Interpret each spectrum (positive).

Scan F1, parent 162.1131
- 30-100%: 43.0185 [C2H3O+]	60.0815 [C3H10N+]	85.0287 [C4H5O2+ loss of C3H11NO]	102.0915 [C5H12NO+ loss of C2H4O2]	103.0392 [C4H7O3+ loss of C3H9N]	162.1127 [C7H16NO3+ precursor]
- 10-30%: 57.0341 [C3H5O+]
- 0-10%: 41.0395 [C3H5+]	44.0500	45.0579	58.0658	59.0734
Composition C7H16NO3+; not identified further. Likely class: Organonitrogen compounds. Confidence 1.00.

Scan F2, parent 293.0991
- 30-100%: 132.0575 [C9H8O+•]	160.0523
- 10-30%: 88.0321	114.0474
- 0-10%: 56.0434	60.0378	74.0534	86.0529	102.0475	104.0630
EDTA, O=C(O)CN(CCN(CC(=O)O)CC(=O)O)CC(=O)O; C10H16N2O8, [M+H]+. No standard was run. Confidence 0.94.
Chance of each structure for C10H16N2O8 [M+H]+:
  EDTA, O=C(O)CN(CCN(CC(=O)O)CC(=O)O)CC(=O)O 0.94
  none of these 0.06

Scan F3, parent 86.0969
- 30-100%: 41.0389 [C3H5+ loss of C2H7N]	43.0546 [C3H7+ loss of C2H5N]	44.0499 [C2H6N+ loss of C3H6]
- 10-30%: 56.0495 [C3H6N+ loss of C2H6]	57.0574
- 0-10%: 42.0341 [C2H4N+ loss of C3H8]	58.0652	69.0694	70.0649	86.0960 [C5H12N+ precursor]
Composition C5H12N+; not identified further. Possibly formed in the source. Confidence 1.00.

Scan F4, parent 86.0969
- 30-100%: 41.0389 [C3H5+ loss of C2H7N]	43.0546 [C3H7+ loss of C2H5N]	44.0499 [C2H6N+ loss of C3H6]
- 10-30%: 56.0495 [C3H6N+ loss of C2H6]	57.0573
- 0-10%: 42.0341 [C2H4N+ loss of C3H8]	58.0656	69.0697	70.0648	86.0958 [C5H12N+ precursor]
Composition C5H12N+; not identified further. Possibly formed in the source. Confidence 1.00.

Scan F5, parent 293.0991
- 30-100%: 132.0656 [C5H10NO3+]	160.0607 [C6H10NO4+]
- 10-30%: 88.0397 [C3H6NO2+]	114.0552 [C5H8NO2+]
- 0-10%: 56.0499 [C3H6N+]	60.0445 [C2H6NO+]	74.0604 [C3H8NO+]	86.0603 [C4H8NO+]	86.0966	102.0547 [C4H8NO2+]	104.0703 [C4H10NO2+]	161.0662	212.1291	230.1391	258.1328	276.1423
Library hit: EDTA; C10H16N2O8; [M+H]+; C(C(=O)O)N(CCN(CC(=O)O)CC(=O)O)CC(=O)O.

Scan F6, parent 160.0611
- 30-100%: 42.0345 [C2H4N+]	45.0342 [C2H5O+]	56.0496 [C3H6N+]	60.0446 [C2H6NO+]	74.0604 [C3H8NO+ loss of C3H2O3]	86.0605 [C4H8NO+ loss of C2H2O3]
- 10-30%: 58.0290 [C2H4NO+]	88.0391 [C3H6NO2+ loss of C3H4O2]	114.0545 [C5H8NO2+ loss of CH2O2]
- 0-10%: 41.0396	55.0415	55.0541 [C4H7+]	60.0812 [C3H10N+ loss of C3O4]	68.9644	70.0647 [C4H8N+ loss of C2H2O4]	73.0290	83.0092	83.0373	101.0468	101.0592 [C5H9O2+ loss of CHNO2]	102.0539 [C4H8NO2+ loss of C2H2O2]	132.0645 [C5H10NO3+ loss of CO]
Composition C6H10NO4+; not identified further. Confidence 0.99.

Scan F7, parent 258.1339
- 30-100%: 86.0971 [C5H12N+]	97.0280 [C5H5O2+]	112.0396 [C5H6NO2+]	143.0572	168.1029	212.1275 [C11H18NO3+ loss of CH2O2]
- 10-30%: 45.0343 [C2H5O+]	69.0706 [C5H9+]	81.0331 [C5H5O+]	83.0497 [C5H7O+]	84.0446 [C4H6NO+]	96.0438 [C5H6NO+]	97.0509	99.0446 [C5H7O2+]	104.1077 [C5H14NO+]	110.0602 [C6H8NO+]	140.1052	156.0638	164.1066 [C10H14NO+ loss of C2H6O4]	194.1182 [C11H16NO2+ loss of CH2O2 + H2O]	210.1132	258.1327 [C12H20NO5+ precursor]
Composition C12H20NO5+; not identified further. Confidence 0.99.

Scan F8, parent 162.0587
- 30-100%: 58.0657 [C3H8N+]	58.9954 [C2H3S+]
- 10-30%: 73.0110 [C3H5S+ loss of C3H7NO2]	86.9900 [C3H3OS+ loss of C3H9NO]	99.0263 [C5H7S+ loss of CH5NO2]
- 0-10%: 41.0390	42.0348	43.0184	60.0812 [C3H10N+]	65.0390	76.0217	82.0654	85.0284	90.0368	102.0914	103.0391	105.0008	116.0529
Ion C6H12NO2S+, likely [M+H]+ of C6H11NO2S; structure open. Confidence 0.99.
Chance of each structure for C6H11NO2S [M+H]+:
  CC1(C)NC(C(=O)O)CS1 0.29
  2-ethyl-1,3-thiazolidine-4-carboxylic acid, CCC1NC(C(=O)O)CS1 0.24
  6-methylthiomorpholine-3-carboxylic acid, CC1CNC(C(=O)O)CS1 0.04
  none of these 0.43

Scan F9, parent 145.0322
- 30-100%: 44.9799 [CHS+]	58.9955 [C2H3S+ loss of C4H6O2]	73.0108 [C3H5S+ loss of C3H4O2]
- 0-10%: 40.9710	41.0391 [C3H5+]	42.0342	46.9959	55.0178	55.0542	56.9429	57.9868	58.0651	59.0170	61.0288	62.9815	65.0383 [C5H5+ loss of CH4O2S]	84.9590	85.0267	86.9890	99.0007	99.0252 [C5H7S+ loss of CH2O2]	99.0412
Composition C6H9O2S+; not identified further. Confidence 1.00.
Chance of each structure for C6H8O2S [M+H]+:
  3-prop-2-enylsulfanylprop-2-enoic acid, C=CCSC=CC(=O)O 0.14
  2-[(Z)-prop-1-enyl]sulfanylprop-2-enoic acid, C=C(SC=CC)C(=O)O 0.03
  none of these 0.83

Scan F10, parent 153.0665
- 30-100%: 108.0443 [C6H6NO+ loss of CH3NO]	110.0599 [C6H8NO+ loss of HNCO]	153.0658 [C7H9N2O2+ precursor]
- 10-30%: 78.0337 [C5H4N+ loss of C2H5NO2]	80.0496 [C5H6N+ loss of C2H3NO2]	92.0493 [C6H6N+ loss of CH3NO2]	136.0398 [C7H6NO2+ loss of NH3]
- 0-10%: 41.0387 [C3H5+]	42.0346 [C2H4N+]	44.0135 [CH2NO+]	53.0391 [C4H5+]	55.0541 [C4H7+ loss of C3H2N2O2]	65.0385 [C5H5+ loss of C2H4N2O2]	67.0417	70.0289 [C3H4NO+ loss of C4H5NO]	82.0652 [C5H8N+ loss of C2HNO2]	84.0441 [C4H6NO+ loss of C3H3NO]	94.0293 [C5H4NO+ loss of C2H5NO]	95.0127	95.0369	122.0236 [C6H4NO2+ loss of CH5N]	135.0546 [C7H7N2O+ loss of H2O]
N1-Methyl-2-pyridone-5-carboxamide, C7H8N2O2, [M+H]+, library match (level 2). SMILES O=c1ccc(C(=N)O)cn1C Isomers are not excluded.

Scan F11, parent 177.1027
- 30-100%: 80.0496 [C5H6N+ loss of C5H7NO]	98.0600 [C5H8NO+ loss of C5H5N]	177.1021 [C10H13N2O+ precursor]
- 0-10%: 41.0387	70.0654 [C4H8N+ pyrrolinium (proline/pyrrolidine immonium)]	118.0651 [C8H8N+ loss of C2H5NO]	120.0806 [C8H10N+ loss of C2H3NO]	146.0600 [C9H8NO+ loss of CH5N]	149.0702 [C8H9N2O+ loss of C2H4]
C10H12N2O, seen as [M+H]+. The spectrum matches cotinine, CN1C(=O)CCC1c1cccnc1 (MSI level 2).

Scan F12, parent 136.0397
- 30-100%: 42.0343	53.0389 [C4H5+ loss of C3HNO2]	80.0492 [C5H6N+ loss of C2O2]	92.0494 [C6H6N+ loss of CO2]
- 10-30%: 67.0179 [C4H3O+ loss of C3H3NO]	91.0541	95.0123 [C5H3O2+ loss of C2H3N]	108.0445 [C6H6NO+ loss of CO]	136.0386 [C7H6NO2+ precursor]
- 0-10%: 51.0235	53.0021 [C3HO+ loss of C4H5NO]	56.0487	65.0383	66.0427	68.0493	78.0342	79.0163	79.9429	84.0440	93.0579	94.8992	119.0327
Composition C7H6NO2+; not identified further. Confidence 1.00.

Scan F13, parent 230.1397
- 30-100%: 44.0497 [C2H6N+]	85.0284 [C4H5O2+]	86.0959 [C5H12N+]	98.0966 [C6H12N+]	128.1068 [C7H14NO+]	230.1432
- 10-30%: 41.0394 [C3H5+]	42.0344 [C2H4N+]	43.0184 [C2H3O+]	43.0546 [C3H7+]	45.0332 [C2H5O+]	68.0502 [C4H6N+]	84.0435 [C4H6NO+]	96.0439 [C5H6NO+]	97.0284 [C5H5O2+]	100.1117 [C6H14N+]	127.0355	142.0856 [C7H12NO2+ loss of C4H8O2]	143.0907	170.1161	194.1189	212.1278 [C11H18NO3+ loss of H2O]
Level 3: CAR 4:1 | C11H19NO4 | [M+H]+.

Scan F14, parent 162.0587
- 30-100%: 58.0656 [C3H8N+]	58.9954 [C2H3S+]
- 10-30%: 43.0186 [C2H3O+]	44.9801 [CHS+]	60.0813 [C3H10N+]	73.0109 [C3H5S+ loss of C3H7NO2]	85.0284 [C4H5O2+ loss of C2H7NS]	86.9899 [C3H3OS+ loss of C3H9NO]	99.0260 [C5H7S+ loss of CH5NO2]	102.0909 [C5H12NO+ loss of COS]	103.0389
- 0-10%: 41.0391 [C3H5+]	43.0419	45.0582	55.0185 [C3H3O+]	57.0341 [C3H5O+]	65.0394 [C5H5+ loss of CH7NO2S]	70.0647	76.0217	83.0726	105.0003	116.0535 [C5H10NS+ loss of CH2O2]
Ion C6H12NO2S+, likely [M+H]+ of C6H11NO2S; structure open. Confidence 0.95.
Chance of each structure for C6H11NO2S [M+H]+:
  CC1(C)NC(C(=O)O)CS1 0.29
  2-ethyl-1,3-thiazolidine-4-carboxylic acid, CCC1NC(C(=O)O)CS1 0.24
  6-methylthiomorpholine-3-carboxylic acid, CC1CNC(C(=O)O)CS1 0.04
  none of these 0.43

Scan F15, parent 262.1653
- 30-100%: 85.0285 [C4H5O2+]
- 10-30%: 60.0807 [C3H10N+]	145.0490 [C6H9O4+]
- 0-10%: 55.0558	59.0491 [C3H7O+]	60.0447	84.0799	84.9724	86.0970	87.0988	144.1011	185.0795	202.9722	204.1226	262.1641 [C12H24NO5+ precursor]
Level 3: CAR 5:0;O | C12H23NO5 | [M+H]+. Only the carbons, unsaturation and extra oxygens of the chain are known.

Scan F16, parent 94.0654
- 30-100%: 77.0388 [C6H5+ loss of NH3]
- 10-30%: 51.0234 [C4H3+ loss of C2H5N]	94.0653 [C6H8N+ precursor]
- 0-10%: 67.0301	67.0547
Composition C6H8N+; not identified further. Possibly formed in the source. Confidence 1.00.

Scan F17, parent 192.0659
- 30-100%: 146.0599 [C9H8NO+ loss of CH2O2]
- 10-30%: 94.0652 [C6H8N+ loss of C4H2O3]	104.0493 [C7H6N+ loss of C3H4O3]	118.0649 [C8H8N+ loss of C2H2O3]	128.0497 [C9H6N+ loss of CH2O2 + H2O]	132.0445 [C8H6NO+ loss of C2H4O2]
- 0-10%: 58.0660	73.0119	77.0385	91.0539 [C7H7+]	92.0491	99.0084 [C4H3O3+ loss of C6H7N]	101.0386	120.0448	122.0578	150.0552	174.0546 [C10H8NO2+ loss of H2O]
Ion C10H10NO3+, likely [M+H]+ of C10H9NO3; structure open. Confidence 0.85.

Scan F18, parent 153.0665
- 30-100%: 108.0445 [C6H6NO+ loss of CH3NO]	110.0604 [C6H8NO+ loss of HNCO]	153.0659 [C7H9N2O2+ precursor]
- 10-30%: 78.0339 [C5H4N+ loss of C2H5NO2]	80.0494 [C5H6N+ loss of C2H3NO2]	92.0498 [C6H6N+ loss of CH3NO2]	136.0396 [C7H6NO2+ loss of NH3]
- 0-10%: 42.0348	44.0137 [CH2NO+]	53.0388 [C4H5+]	65.0388 [C5H5+ loss of C2H4N2O2]	66.0347	67.0418	70.0292 [C3H4NO+ loss of C4H5NO]	82.0652 [C5H8N+ loss of C2HNO2]	84.0444 [C4H6NO+ loss of C3H3NO]	93.0346	94.0291 [C5H4NO+ loss of C2H5NO]	95.0126	107.0593	122.0242 [C6H4NO2+ loss of CH5N]	135.0541
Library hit: N1-Methyl-2-pyridone-5-carboxamide; C7H8N2O2; [M+H]+; Cn1cc(C(=N)O)ccc1=O. Isomers are not excluded.

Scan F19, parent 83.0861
- 30-100%: 41.0392 [C3H5+ loss of C3H6]	55.0548 [C4H7+ loss of C2H4]
- 10-30%: 53.0388 [C4H5+ loss of C2H6]
- 0-10%: 43.0546 [C3H7+ loss of C3H4]	54.9478	56.0494	66.0332	67.0548	68.0609
Composition C6H11+; not identified further. Confidence 0.94.

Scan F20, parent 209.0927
- 30-100%: 74.0242 [C2H4NO2+]	94.0656 [C6H8N+]	118.0650 [C8H8N+ loss of C2H5NO3]	120.0447 [C7H6NO+ loss of C3H7NO2]	136.0755 [C8H10NO+ loss of C2H3NO2]	146.0598 [C9H8NO+ loss of CH5NO2]
- 10-30%: 46.0294 [CH4NO+]	99.0078 [C4H3O3+]	104.0501 [C7H6N+]	132.0440 [C8H6NO+ loss of C2H7NO2]	150.0561	174.0554 [C10H8NO2+ loss of H2O + NH3]
- 0-10%: 43.0188	44.0501 [C2H6N+]	65.0386	77.0396	91.0541 [C7H7+]	92.0490 [C6H6N+]	122.0597	128.0502 [C9H6N+ loss of CH7NO3]	164.0694	192.0657 [C10H10NO3+ loss of NH3]
C10H12N2O3, seen as [M+H]+. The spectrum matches Kynurenine, Nc1ccccc1C(=O)CC(N)C(=O)O (MSI level 2). Regioisomers cannot be ruled out by MS2.

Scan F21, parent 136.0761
- 30-100%: 91.0542 [C7H7+ loss of CH3NO]	118.0650 [C8H8N+ loss of H2O]
- 10-30%: 43.0183 [C2H3O+ loss of C6H7N]	94.0651 [C6H8N+ loss of C2H2O]	117.0572 [C8H7N+•]
- 0-10%: 42.0338	53.0387 [C4H5+ loss of C4H5NO]	65.0387 [C5H5+ loss of C3H5NO]	77.0387	80.0495	92.0496 [C6H6N+ loss of C2H4O]	94.8990	107.0489	110.0356	136.0757 [C8H10NO+ precursor]
Composition C8H10NO+; not identified further. Likely class: Organooxygen compounds. Possibly formed in the source. Confidence 1.00.

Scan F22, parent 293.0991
- 30-100%: 132.0657 [C5H10NO3+]	160.0606 [C6H10NO4+]
- 10-30%: 86.0606 [C4H8NO+]	88.0396 [C3H6NO2+]	114.0553 [C5H8NO2+]
- 0-10%: 42.0340	56.0500 [C3H6N+]	60.0449 [C2H6NO+]	74.0606 [C3H8NO+]	84.0808	102.0552 [C4H8NO2+]	104.0702 [C4H10NO2+]	133.0676	161.0642	227.1120	247.0919 [C9H15N2O6+ loss of CH2O2]
[M+H]+, C10H16N2O8, O=C(O)CN(CCN(CC(=O)O)CC(=O)O)CC(=O)O, EDTA [level 2] Regioisomers cannot be ruled out by MS2.

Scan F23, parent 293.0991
- 30-100%: 132.0657 [C5H10NO3+]	160.0608 [C6H10NO4+]
- 10-30%: 88.0396 [C3H6NO2+]	114.0553 [C5H8NO2+]
- 0-10%: 42.0345	56.0501 [C3H6N+]	60.0453 [C2H6NO+]	70.0658	74.0602 [C3H8NO+]	84.0814	86.0604 [C4H8NO+]	102.0555 [C4H8NO2+]	104.0704 [C4H10NO2+]	133.0686	161.0639	227.1134	247.0923 [C9H15N2O6+ loss of CH2O2]
Level 2: EDTA | C10H16N2O8 | [M+H]+ | C(C(=O)O)N(CCN(CC(=O)O)CC(=O)O)CC(=O)O.

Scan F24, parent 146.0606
- 30-100%: 146.0600 [C9H8NO+ precursor]
- 10-30%: 77.0384 [C6H5+ phenyl]	91.0544 [C7H7+ loss of C2HNO]	118.0651 [C8H8N+ loss of CO]	128.0489 [C9H6N+ loss of H2O]
- 0-10%: 42.0335	43.0186	51.0226 [C4H3+ loss of C5H5NO]	53.0012 [C3HO+ loss of C6H7N]	57.0689	58.9954	63.9273	65.0378 [C5H5+ loss of C4H3NO]	83.0495	86.0326	87.0437	100.0213	100.1109	101.0342	104.0492 [C7H6N+ loss of C2H2O]	105.0338	117.0550
[M+H]+ of 4-Hydroxyquinoline (C9H7NO); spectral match. c12ccccc1[nH]ccc2=O.

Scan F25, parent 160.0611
- 30-100%: 42.0344 [C2H4N+]	56.0500 [C3H6N+]	74.0605 [C3H8NO+ loss of C3H2O3]	86.0601 [C4H8NO+ loss of C2H2O3]	98.0966
- 10-30%: 45.0344 [C2H5O+]	58.0292 [C2H4NO+]	60.0448 [C2H6NO+]	88.0402 [C3H6NO2+ loss of C3H4O2]
- 0-10%: 55.0425	55.0547 [C4H7+]	58.0652	59.0136 [C2H3O2+]	60.0819	86.0236	101.0584	114.0546 [C5H8NO2+ loss of CH2O2]	115.0540	117.0581	117.0698	132.0641	132.0769
Ion C6H10NO4+, likely [M+H]+ of C6H9NO4; structure open. Confidence 0.93.
Chance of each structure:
  2-(2-oxomorpholin-4-yl)acetic acid, O=C(O)CN1CCOC(=O)C1 as [M+H]+ 0.32
  N-(2-hydroxyethyl)iminodiacetic acid, O=C(O)CN(CCO)CC(=O)O as [M+H-H2O]+ 0.23
  4-(2-hydroxyethyl)morpholine-2,5-dione, O=C1CN(CCO)C(=O)CO1 as [M+H]+ 0.07
  none of these 0.38

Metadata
Source: Homo sapiens
Acquired on: 6545 Q-TOF LC/MS
Study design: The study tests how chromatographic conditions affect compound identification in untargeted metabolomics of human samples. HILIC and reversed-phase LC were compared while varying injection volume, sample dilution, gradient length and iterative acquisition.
Run details: dose: 50 uL injection
Title: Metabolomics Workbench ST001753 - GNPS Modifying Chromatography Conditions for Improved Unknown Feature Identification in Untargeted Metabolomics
